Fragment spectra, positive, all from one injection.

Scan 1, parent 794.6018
103.0780 (I=4); 133.0854 (I=4); 147.0996 (I=4); 164.0177 (I=4); 164.0981 (I=3); 172.1204 (I=4); 184.0732 (I=100) C5H15NO4P+; 185.0805 (I=10) C9H13O4+; 191.1286 (I=15) C9H19O4+; 199.0880 (I=5); 215.1501 (I=3); 249.1656 (I=4); 606.5482 (I=4) C38H72NO4+; 790.5671 (I=4)
What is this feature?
[M+H]+ of PC O-38:5, C46H84NO7P (rule-based lipid annotation). Retention 9.0 min.

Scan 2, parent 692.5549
99.0899 (I=6); 133.0863 (I=10); 172.1089 (I=6); 177.1160 (I=13) C11H15NO+•; 184.0746 (I=100); 185.0797 (I=6); 191.1294 (I=6) C9H19O4+; 199.0940 (I=14); 213.1077 (I=9); 227.1293 (I=8) C12H19O4+; 235.1612 (I=5); 249.1763 (I=6); 352.8146 (I=6); 510.8841 (I=6)
Which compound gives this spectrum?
[M+H]+ of PC O-30:0, C38H78NO7P (rule-based lipid annotation). Only the total of carbons and double bonds is known. Retention 9.2 min.

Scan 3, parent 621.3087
116.0742 (I=19); 120.0833 (I=15); 218.1024 (I=100) C9H16NO5+; 219.1067 (I=11); 245.1132 (I=12) C10H17N2O5+; 252.1224 (I=12) C13H18NO4+; 263.1389 (I=39) C14H19N2O3+; 311.1740 (I=14); 313.1732 (I=11) C10H25N4O7+; 331.1843 (I=95) C10H27N4O8+; 332.1866 (I=16); 341.1708 (I=8) C16H25N2O6+; 359.1799 (I=40); 540.0038 (I=14)
Best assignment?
Ion C30H45N4O10+, likely [M+H]+ of C30H44N4O10; structure open. Retention 4.0 min.

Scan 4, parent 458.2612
107.0543 (I=17); 123.0481 (I=14); 165.0565 (I=12) C12H7N+•; 205.1338 (I=16) C12H17N2O+; 206.1183 (I=85) C12H16NO2+; 207.1201 (I=14); 221.1290 (I=21) C12H17N2O2+; 222.1125 (I=100) C12H16NO3+; 223.1171 (I=14); 236.1276 (I=8) C13H18NO3+; 277.1924 (I=14) C16H25N2O2+; 293.1820 (I=10); 441.2346 (I=7); 458.2629 (I=16) C25H36N3O5+ precursor
Annotation?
Ion C25H36N3O5+, likely [M+H]+ of C25H35N3O5; structure open. Class: Phenols. Retention 3.3 min.

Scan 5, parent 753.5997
135.1183 (I=8) C10H15+; 149.1344 (I=13); 163.1517 (I=14); 177.1647 (I=9) C13H21+; 181.1235 (I=9) C11H17O2+; 195.1380 (I=9) C12H19O2+; 205.1587 (I=9) C14H21O+; 209.1553 (I=8) C13H21O2+; 249.1826 (I=11); 263.1992 (I=10) C17H27O2+; 323.2749 (I=12) C24H35+; 341.2830 (I=24) C24H37O+; 359.2925 (I=100) C24H39O2+; 360.2961 (I=23)
Which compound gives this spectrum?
The ion is C48H81O6+. Retention 7.2 min.

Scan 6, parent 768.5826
164.0130 (I=8); 184.0740 (I=100) C5H15NO4P+; 185.0773 (I=8); 213.1070 (I=8); 217.1282 (I=4); 226.9508 (I=14); 247.0150 (I=5) C12H8O4P+; 295.1543 (I=4); 311.1564 (I=4); 341.3005 (I=5); 585.4731 (I=4); 627.5327 (I=11) C41H71O4+; 629.5410 (I=8); 765.5323 (I=4)
Identity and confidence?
ether phosphatidylcholine; PC O-36:4; C44H82NO7P; [M+H]+. Retention 10.0 min.

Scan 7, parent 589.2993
125.1274 (I=6); 137.1348 (I=8); 180.1033 (I=80) C10H14NO2+; 181.1075 (I=6); 189.1320 (I=6); 214.0509 (I=8) C12H8NO3+; 263.2349 (I=6) C13H31N2O3+; 297.1197 (I=13) C12H17N4O5+; 299.0755 (I=7); 299.1400 (I=53) C17H19N2O3+; 300.1407 (I=15); 301.1530 (I=100); 303.1646 (I=9) C12H23N4O5+; 491.2665 (I=7) C28H35N4O4+ (loss of C5H6O2)
Which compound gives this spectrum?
Ion C33H41N4O6+, likely [M+H]+ of C33H40N4O6; structure open. Retention 7.1 min.
Possible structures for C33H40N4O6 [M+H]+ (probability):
0.30 C=CC1=C(C)C(Cc2[nH]c(Cc3[nH]c(CC4NC(=O)C(C)=C4C=C)c(C)c3CCC(=O)O)c(CCC(=O)O)c2C)NC1=O
0.70 not listed

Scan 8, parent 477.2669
86.1017 (I=5); 101.0754 (I=6); 116.0743 (I=31); 120.0842 (I=40); 121.0877 (I=5); 142.1246 (I=7); 143.1206 (I=4); 187.1455 (I=100) C9H19N2O2+; 188.1482 (I=11); 215.1394 (I=13) C10H19N2O3+; 263.1377 (I=10) C14H19N2O3+
Identity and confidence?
Ion C24H37N4O6+, likely [M+H]+ of C24H36N4O6; structure open. Class: Polypeptides. Retention 3.7 min.
Possible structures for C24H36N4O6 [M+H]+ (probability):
0.13 CCC(C)C(NC(=O)C(N)C(C)O)C(=O)NC(Cc1ccccc1)C(=O)N1CCCC1C(=O)O (in silico)
0.08 CC(C)CC(NC(=O)C(N)C(C)O)C(=O)NC(Cc1ccccc1)C(=O)N1CCCC1C(=O)O (in silico)
0.79 not listed

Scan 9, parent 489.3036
86.1017 (I=17); 116.0739 (I=20); 120.0844 (I=58); 121.0874 (I=4); 199.1810 (I=2); 229.1547 (I=9) C11H21N2O3+; 230.1611 (I=3); 233.1652 (I=100) C14H21N2O+; 234.1683 (I=13); 261.1597 (I=30) C15H21N2O2+; 262.1609 (I=5)
What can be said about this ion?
The ion is C26H41N4O5+. Retention 4.1 min.

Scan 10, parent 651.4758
335.2140 (I=12); 336.2202 (I=2); 337.2330 (I=100) C18H34NaO4+; 338.2368 (I=18); 339.2407 (I=4); 357.2701 (I=5); 415.2848 (I=4); 536.2244 (I=2)
Annotation?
The ion is C36H68NaO8+. This ion alone may not settle the call. Retention 5.8 min.

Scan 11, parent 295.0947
173.0606 (I=58) C11H9O2+; 179.0883 (I=26); 181.0662 (I=23) C13H9O+; 202.0806 (I=20); 207.0808 (I=49) C15H11O+ (loss of C3H4O3); 210.0681 (I=61) C14H10O2+•; 221.0969 (I=72) C16H13O+ (loss of C2H2O3); 222.1001 (I=25); 225.0924 (I=100) C15H13O2+ (loss of C3H2O2); 226.0955 (I=19); 231.0801 (I=20) C17H11O+ (loss of CH2O2 + H2O); 249.0881 (I=71); 267.1023 (I=46) C17H15O3+ (loss of CO); 277.0825 (I=27)
Which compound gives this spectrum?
The ion is C18H15O4+. Retention 4.0 min.

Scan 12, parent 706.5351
101.0641 (I=8); 117.0631 (I=6); 131.0763 (I=7); 131.1031 (I=7); 133.0878 (I=10); 135.0073 (I=11); 184.0738 (I=100) C5H15NO4P+; 185.0704 (I=7); 186.0797 (I=7); 191.1253 (I=8); 193.0849 (I=6) C11H13O3+; 213.1161 (I=7); 353.2395 (I=6); 703.4705 (I=6)
Best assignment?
phosphatidylcholine; PC 30:0; C38H76NO8P; [M+H]+. Retention 8.7 min.

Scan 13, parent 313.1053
77.0433 (I=2); 96.0759 (I=2); 105.0384 (I=4); 125.1105 (I=3); 135.1205 (I=2); 155.0854 (I=2); 162.0569 (I=2); 197.0975 (I=3); 211.0757 (I=100) C14H11O2+; 212.0798 (I=14); 225.0887 (I=9); 253.0861 (I=34) C16H13O3+ (loss of C2H4O2); 254.0882 (I=9)
What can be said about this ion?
The ion is C18H17O5+. Retention 4.5 min.

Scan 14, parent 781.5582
189.1617 (I=2); 195.1392 (I=3); 215.1791 (I=2); 337.2513 (I=3); 339.2671 (I=8) C24H35O+; 355.2620 (I=14) C24H35O2+; 356.2631 (I=3); 357.2770 (I=100) C24H37O2+; 358.2800 (I=11); 373.2715 (I=11) C24H37O3+; 374.2694 (I=2); 375.2865 (I=3); 393.2584 (I=16) C30H33+; 394.2624 (I=2)
Which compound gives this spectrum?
The ion is C48H77O8+. Retention 6.3 min.
Possible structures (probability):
0.10 7alpha-hydroxy-3-oxo-5beta-cholan-24-oate, CC(CCC(=O)O)C1CCC2C3C(O)CC4CC(=O)CCC4(C)C3CCC12C as [2M+H]+
0.05 CC(CCC(=O)O)C1CCC2C3C(O)CC4CC(OC(=O)CCC(C)C5CCC6C7C(O)CC8CC(O)CCC8(C)C7CC(=O)C56C)CCC4(C)C3CCC12C as [M+H]+
0.04 12alpha-hydroxy-3-oxo-5beta-cholan-24-oate, CC(CCC(=O)O)C1CCC2C3CCC4CC(=O)CCC4(C)C3CC(O)C12C as [2M+H]+
0.81 not listed

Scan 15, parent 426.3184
133.1025 (I=19) C10H13+; 135.1191 (I=18); 145.1034 (I=21); 147.1197 (I=25); 159.1186 (I=36); 161.1324 (I=18) C12H17+; 173.1369 (I=24); 185.1339 (I=22) C14H17+; 195.1384 (I=20) C12H19O2+; 199.1492 (I=40) C15H19+; 213.1642 (I=28) C16H21+; 337.2491 (I=25); 355.2616 (I=100) C24H35O2+ (loss of H9NO3); 356.2612 (I=27) C23H34NO2+ (loss of CH10O3)
Identity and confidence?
The ion is C24H44NO5+. Retention 5.1 min.

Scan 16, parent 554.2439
116.0753 (I=11); 120.0835 (I=13); 149.0579 (I=9); 180.1028 (I=21); 188.0831 (I=10); 207.1223 (I=11) C8H13N7+•; 213.1245 (I=17); 299.1418 (I=12); 342.1431 (I=9); 518.2354 (I=9); 536.2314 (I=23); 537.2385 (I=11); 551.3420 (I=12); 554.2449 (I=100) C27H34FN7O3P+ precursor
What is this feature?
C27H34FN7O3P+ fits the precursor and fragments; [M+H]+ of C27H33FN7O3P. Structure not assigned. Retention 4.2 min.

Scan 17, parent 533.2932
86.0999 (I=4); 112.0798 (I=24); 116.0747 (I=31); 120.0847 (I=32); 130.0886 (I=19); 197.1672 (I=6); 225.1599 (I=100) C12H21N2O2+; 226.1633 (I=15); 243.1715 (I=24) C12H23N2O3+; 253.1537 (I=39) C13H21N2O3+; 254.1576 (I=5); 263.1397 (I=41) C14H19N2O3+; 264.1405 (I=6); 271.1640 (I=6) C13H23N2O4+
Annotation?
The ion is C27H41N4O7+. Retention 3.6 min.

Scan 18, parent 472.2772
107.0534 (I=16); 137.0625 (I=31); 179.0709 (I=10) C10H11O3+; 205.1343 (I=12) C12H17N2O+; 206.1184 (I=79) C12H16NO2+; 207.1219 (I=11); 220.1333 (I=12) C13H18NO2+; 235.1443 (I=25) C13H19N2O2+; 236.1283 (I=100) C13H18NO3+; 237.1306 (I=16); 277.1916 (I=11) C16H25N2O2+; 306.2159 (I=8); 307.2016 (I=13) C17H27N2O3+; 472.2799 (I=14) C26H38N3O5+ precursor
Which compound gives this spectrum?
Ion C26H38N3O5+, likely [M+H]+ of C26H37N3O5; structure open. Class: Phenols. Retention 3.5 min.
Possible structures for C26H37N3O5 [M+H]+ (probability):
0.12 COc1cc(CCC(=O)NCCCN(CCCCN)C(=O)CCc2ccc(O)cc2)ccc1O (in silico)
0.05 COc1cc(CCC(=O)N(CCCCN)CCCNC(=O)CCc2ccc(O)cc2)ccc1O (in silico)
0.83 not listed

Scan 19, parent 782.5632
86.1026 (I=3); 146.9837 (I=15) C4H4O4P+; 177.0937 (I=2); 184.0742 (I=100); 185.0803 (I=6); 599.4917 (I=8); 600.5003 (I=4) C36H67NNaO4+; 723.4926 (I=10) C39H73NaO8P+ (loss of C3H9N); 724.4932 (I=6) C38H72NNaO8P+ (loss of C4H10); 725.5004 (I=3); 780.5272 (I=3); 782.5696 (I=13) C42H82NNaO8P+ precursor
Which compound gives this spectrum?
The ion is C42H82NNaO8P+. Retention 13.2 min.

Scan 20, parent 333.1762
107.0532 (I=35); 173.0598 (I=47) C11H9O2+; 179.0860 (I=40) C14H11+; 197.0940 (I=22) C12H14NaO+; 207.0781 (I=44); 210.0697 (I=26); 221.0967 (I=78); 225.0903 (I=98); 236.1269 (I=100); 249.0928 (I=69); 253.0855 (I=26); 267.1002 (I=80); 277.0820 (I=29); 333.1778 (I=21) C16H26N2NaO4+ precursor
What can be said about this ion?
Ion C16H26N2NaO4+, likely [M+Na]+ of C16H26N2O4; structure open. Retention 4.1 min.

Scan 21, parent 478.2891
93.0727 (I=7); 95.0912 (I=11); 98.9862 (I=6); 109.1019 (I=7) C8H13+; 161.1348 (I=8); 184.0727 (I=9) C5H15NO4P+; 263.2334 (I=7); 306.2777 (I=44) C20H36NO+; 307.2814 (I=10); 337.2740 (I=100) C21H37O3+; 338.2750 (I=16); 413.2400 (I=10); 431.2476 (I=13); 449.2582 (I=9)
Annotation?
The ion is C23H45NO7P+. Retention 6.3 min.

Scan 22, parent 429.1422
99.0603 (I=15); 132.0517 (I=29); 142.0898 (I=52); 159.0612 (I=75); 166.0898 (I=13) C6H16NO2S+; 175.0566 (I=29) C11H11S+; 183.0430 (I=13); 184.0981 (I=60) C9H14NO3+; 207.0649 (I=15) C11H11O4+; 259.0961 (I=13); 261.1270 (I=57); 262.1298 (I=15); 331.1669 (I=100) C15H27N2O4S+ (loss of H3PO4); 332.1703 (I=19)
Which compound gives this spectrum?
Ion C15H30N2O8PS+, likely [M+H]+ of C15H29N2O8PS; structure open. Retention 3.5 min.
Possible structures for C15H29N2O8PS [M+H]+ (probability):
0.47 butanoyl-4'-phosphopantetheine, CCCC(=O)SCCNC(=O)CCNC(=O)C(O)C(C)(C)COP(=O)(O)O
0.53 not listed

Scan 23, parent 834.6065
263.1367 (I=8); 337.2554 (I=7) C24H33O+; 353.2386 (I=8); 355.2618 (I=33) C24H35O2+; 356.2634 (I=6); 373.2738 (I=27) C24H37O3+; 374.2763 (I=9); 391.2846 (I=21) C24H39O4+; 392.2946 (I=5) C27H38NO+; 426.3237 (I=9) C24H44NO5+; 427.2462 (I=10) C26H35O5+; 429.2611 (I=17); 431.2212 (I=8) C28H31O4+; 431.2763 (I=100) C33H35+
What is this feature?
Best ion formula, uncertain: C48H84NO10+. Retention 5.2 min.

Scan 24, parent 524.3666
87.1041 (I=4); 104.1099 (I=42); 125.0013 (I=10) C2H6O4P+; 132.0898 (I=4); 137.1369 (I=7); 173.1320 (I=4); 184.0744 (I=100) C5H15NO4P+; 185.0798 (I=6); 194.1232 (I=6); 194.1559 (I=5); 259.1307 (I=6) C9H24O6P+; 341.3071 (I=11) C21H41O3+; 355.2400 (I=4); 467.9932 (I=5)
Annotation?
The ion is C26H55NO7P+. Retention 7.3 min.

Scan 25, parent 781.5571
213.1619 (I=4); 309.2569 (I=19) C23H33+; 310.2607 (I=4); 327.2765 (I=4); 337.2521 (I=13) C24H33O+; 355.2612 (I=65) C24H35O2+; 356.2659 (I=12); 357.2740 (I=10); 373.2716 (I=100) C24H37O3+; 374.2747 (I=26); 391.2830 (I=36) C24H39O4+; 392.2449 (I=4); 392.2832 (I=6); 413.2568 (I=8) C22H37O7+
Best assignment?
The ion is C48H77O8+. Class: Steroids and steroid derivatives. Retention 5.9 min.

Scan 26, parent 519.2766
98.0650 (I=4); 116.0740 (I=45); 120.0835 (I=28); 183.1502 (I=6) C10H19N2O+; 193.1377 (I=3); 211.1443 (I=100) C11H19N2O2+; 212.1489 (I=17); 229.1547 (I=23) C11H21N2O3+; 230.1562 (I=4); 239.1407 (I=39) C12H19N2O3+; 240.1404 (I=4) C16H18NO+; 257.1494 (I=9) C12H21N2O4+; 263.1377 (I=30) C14H19N2O3+; 264.1412 (I=4)
Identity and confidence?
The ion is C26H39N4O7+. Retention 3.6 min.

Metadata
Sample origin: Mus musculus
Mass spectrometer: maXis 4G
Extract: methanol-water (7:3)
Material: feces
Treatment: vehicle
Time: time point 1
Data set: Bile acids gavage experiment
Accession: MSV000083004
